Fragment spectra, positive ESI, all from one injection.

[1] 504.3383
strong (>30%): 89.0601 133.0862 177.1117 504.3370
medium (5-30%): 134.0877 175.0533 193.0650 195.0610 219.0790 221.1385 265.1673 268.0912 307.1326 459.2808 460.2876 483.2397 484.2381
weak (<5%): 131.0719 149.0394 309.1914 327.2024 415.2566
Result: Ion C22H50NO11+, likely [M+NH4]+ of C22H46O11; structure open. Likely class: Organooxygen compounds. (p = 0.93). Observed at 3.3 min.
Possible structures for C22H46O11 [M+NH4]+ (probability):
CCOCCOCCOCCOCCOCCOCCOCCOCCOCCOCCO, p=43%
not listed, p=57%
Fragment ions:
504.3370 C22H50NO11+ (precursor)
459.2808 C20H43O11+
221.1385 C10H21O5+
193.0650 C14H9O+
177.1117 C8H17O4+
133.0862 C6H13O3+
89.0601 C4H9O2+

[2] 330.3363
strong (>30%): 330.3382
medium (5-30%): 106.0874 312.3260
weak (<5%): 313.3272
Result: Composition C20H44NO2+; not identified further. Likely class: Fatty Acyls. (p = 1.00). Observed at 6.5 min.
Fragment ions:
330.3382 C20H44NO2+ (precursor)
312.3260 C20H42NO+

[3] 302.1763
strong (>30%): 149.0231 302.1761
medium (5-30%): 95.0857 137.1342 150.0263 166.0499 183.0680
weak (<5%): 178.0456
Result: Ion C18H24NO3+, likely [M+H]+ of C18H23NO3; structure open. (p = 0.91). Observed at 5.2 min.
Possible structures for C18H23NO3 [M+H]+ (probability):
CC1(C)CC2CC(C)(CN2C(=O)c2ccc3c(c2)OCO3)C1, p=45%
CC1(C)CC2CC(C)(CN2C(=O)c2cccc3c2OCO3)C1, p=11%
CC1(C)CC2CC(C)(CN2C(=O)c2ccc(C(=O)O)cc2)C1, p=5%
not listed, p=39%
Fragment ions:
302.1761 C18H24NO3+ (precursor)
166.0499 C8H8NO3+
149.0231 C8H5O3+
95.0857 C7H11+

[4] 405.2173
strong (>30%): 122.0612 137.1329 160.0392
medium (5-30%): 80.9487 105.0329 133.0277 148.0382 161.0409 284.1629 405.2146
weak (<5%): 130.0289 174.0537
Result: Ion C25H29N2O3+, likely [M+H]+ of C25H28N2O3; structure open. Likely class: Isoindoles and derivatives. (p = 0.98). Observed at 6.3 min.
Fragment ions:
405.2146 C25H29N2O3+ (precursor)
160.0392 C9H6NO2+
148.0382 C8H6NO2+
137.1329 C10H17+
133.0277 C8H5O2+
105.0329 C7H5O+

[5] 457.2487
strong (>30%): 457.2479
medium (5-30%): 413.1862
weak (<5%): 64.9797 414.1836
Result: Composition C29H33N2O3+; not identified further. Likely class: Benzopyrans. (p = 0.98). Observed at 6.1 min.
Possible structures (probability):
CCN(CC)c1ccc2c(-c3ccccc3C(=O)OC)c3ccc(=[N+](CC)CC)cc-3oc2c1 as [M]+, p=17%
CCN(CC)c1ccc2c(c1)Oc1cc(N(CC)CC)ccc1C21OC(=O)c2cc(C)ccc21 as [M+H]+, p=10%
CCN(CC)c1ccc2c(c1)Oc1cc(C)c(N(CC)CC)cc1C21OC(=O)c2ccccc21 as [M+H]+, p=5%
not listed, p=68%
Fragment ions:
457.2479 C29H33N2O3+ (precursor)
413.1862 C26H25N2O3+

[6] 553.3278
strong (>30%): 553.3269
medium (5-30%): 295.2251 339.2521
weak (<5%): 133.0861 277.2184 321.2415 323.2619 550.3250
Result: Unknown. Observed at 6.1 min.

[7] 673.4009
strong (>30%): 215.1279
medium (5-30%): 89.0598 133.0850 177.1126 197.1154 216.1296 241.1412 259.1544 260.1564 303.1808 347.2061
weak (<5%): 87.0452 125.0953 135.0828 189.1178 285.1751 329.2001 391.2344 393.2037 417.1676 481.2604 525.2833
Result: Ion C31H61O15+, likely [M+H]+ of C31H60O15; structure open. (p = 0.94). Observed at 4.6 min.
Possible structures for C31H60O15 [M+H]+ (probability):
O=C(O)CCCCCCCC(=O)OCCOCCOCCOCCOCCOCCOCCOCCOCCOCCOCCO (in silico), p=18%
not listed, p=82%
Fragment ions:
347.2061 C17H31O7+
303.1808 C15H27O6+
259.1544 C13H23O5+
215.1279 C11H19O4+
177.1126 C8H17O4+
133.0850 C6H13O3+
125.0953 C8H13O+
89.0598 C4H9O2+

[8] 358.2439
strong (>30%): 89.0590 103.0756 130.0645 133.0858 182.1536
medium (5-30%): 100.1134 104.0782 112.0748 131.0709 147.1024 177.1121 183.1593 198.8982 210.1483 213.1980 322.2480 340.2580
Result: Composition C15H36NO8+; not identified further. Likely class: Organooxygen compounds. (p = 1.00). Observed at 3.2 min.
Fragment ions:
210.1483 C12H20NO2+
182.1536 C11H20NO+
177.1121 C8H17O4+
133.0858 C6H13O3+
131.0709 C6H11O3+
103.0756 C5H11O2+
89.0590 C4H9O2+

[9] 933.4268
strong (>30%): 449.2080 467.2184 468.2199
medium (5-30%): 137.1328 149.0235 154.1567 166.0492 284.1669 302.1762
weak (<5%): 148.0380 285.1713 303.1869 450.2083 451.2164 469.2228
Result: Composition C52H61N4O12+; not identified further. (p = 0.94). Observed at 4.9 min.
Fragment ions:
467.2184 C26H31N2O6+
450.2083 C18H32N3O10+
302.1762 C21H22N2+•
166.0492 C8H8NO3+
149.0235 C8H5O3+
137.1328 C10H17+

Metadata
Source given for the study: Marine Sediment
Mass spectrometer: impact
Sample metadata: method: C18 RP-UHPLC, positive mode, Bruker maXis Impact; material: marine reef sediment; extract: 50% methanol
Title: SEED Sediment Samples Dec 2018
Keywords: Marine Sediment, Reef, Soil
MassIVE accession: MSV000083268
